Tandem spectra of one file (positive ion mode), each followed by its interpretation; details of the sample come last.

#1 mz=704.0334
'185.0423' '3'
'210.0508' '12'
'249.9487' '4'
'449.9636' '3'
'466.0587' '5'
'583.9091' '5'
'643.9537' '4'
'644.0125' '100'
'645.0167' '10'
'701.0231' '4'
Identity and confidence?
Level 4: C19H22F3NO22P+. RT 39 s.
Fragment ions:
644.0125 = C17H18F3NO20P+ loss of C2H4O2

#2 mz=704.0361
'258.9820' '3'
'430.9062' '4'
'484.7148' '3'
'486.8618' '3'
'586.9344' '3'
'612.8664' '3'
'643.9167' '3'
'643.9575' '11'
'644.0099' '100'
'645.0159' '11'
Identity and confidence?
The ion is best explained as C19H22F3NO22P+. RT 96 s.
Fragment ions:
644.0099 = C17H18F3NO20P+ loss of C2H4O2

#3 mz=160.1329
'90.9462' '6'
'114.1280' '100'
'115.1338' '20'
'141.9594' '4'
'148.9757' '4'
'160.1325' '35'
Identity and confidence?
Ion formula C8H18NO2+; adduct and structure open. Confidence 1.00. RT 136 s.
Fragment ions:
114.1280 = C7H16N+ loss of CH2O2
160.1325 = precursor

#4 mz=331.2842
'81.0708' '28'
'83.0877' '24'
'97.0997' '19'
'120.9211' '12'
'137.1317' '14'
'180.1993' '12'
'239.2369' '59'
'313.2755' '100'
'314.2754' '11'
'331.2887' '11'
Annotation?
Likely formula C19H38O4 ([M+H]+, ion C19H39O4+). Confidence 0.94. RT 311 s.
Fragment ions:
81.0708 = C6H9+
97.0997 = C7H13+
137.1317 = C10H17+
239.2369 = C16H31O+ loss of C3H8O3
313.2755 = C19H37O3+ loss of H2O

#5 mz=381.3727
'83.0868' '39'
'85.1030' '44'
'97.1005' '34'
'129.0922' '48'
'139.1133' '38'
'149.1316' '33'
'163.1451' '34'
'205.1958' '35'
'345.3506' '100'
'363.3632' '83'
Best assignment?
Ion formula probably C25H49O2+. Confidence 0.57. RT 349 s.
Fragment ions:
83.0868 = C6H11+
85.1030 = C6H13+
97.1005 = C7H13+
129.0922 = C7H13O2+
139.1133 = C9H15O+
149.1316 = C11H17+
205.1958 = C15H25+
345.3506 = C25H45+ loss of 2 H2O
363.3632 = C25H47O+ loss of H2O

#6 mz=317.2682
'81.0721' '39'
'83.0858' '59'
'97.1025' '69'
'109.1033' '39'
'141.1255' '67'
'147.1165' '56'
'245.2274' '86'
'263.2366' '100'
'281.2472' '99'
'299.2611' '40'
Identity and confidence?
Ion formula C18H37O4+; adduct and structure open. Confidence 0.98. RT 357 s.
Fragment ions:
83.0858 = C6H11+
97.1025 = C7H13+
141.1255 = C9H17O+
147.1165 = C11H15+
245.2274 = C18H29+ loss of H8O4
263.2366 = C18H31O+ loss of 3 H2O
281.2472 = C18H33O2+ loss of 2 H2O
299.2611 = C18H35O3+ loss of H2O

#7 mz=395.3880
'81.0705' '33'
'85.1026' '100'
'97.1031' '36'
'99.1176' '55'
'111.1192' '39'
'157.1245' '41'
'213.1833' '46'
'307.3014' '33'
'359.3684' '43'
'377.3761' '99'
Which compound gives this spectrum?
Ion formula probably C26H51O2+. Confidence 0.86. RT 360 s.
Fragment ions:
81.0705 = C6H9+
85.1026 = C6H13+
97.1031 = C7H13+
99.1176 = C7H15+
213.1833 = C13H25O2+
307.3014 = C21H39O+ loss of C5H12O
359.3684 = C26H47+ loss of 2 H2O
377.3761 = C26H49O+ loss of H2O

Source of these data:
Sample origin: Homo sapiens
MS platform: maXis
Preparation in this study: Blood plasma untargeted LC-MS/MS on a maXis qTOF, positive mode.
Sample metadata: material: blood plasma; treatment: probe drugs (omeprazole, dextromethorphan, caffeine, midazolam); clinical group: after antibiotics; time: 005 min after dosing; method: LC-MS/MS positive mode maXis
Project: INN - Drug Metabolism Blood
Accession: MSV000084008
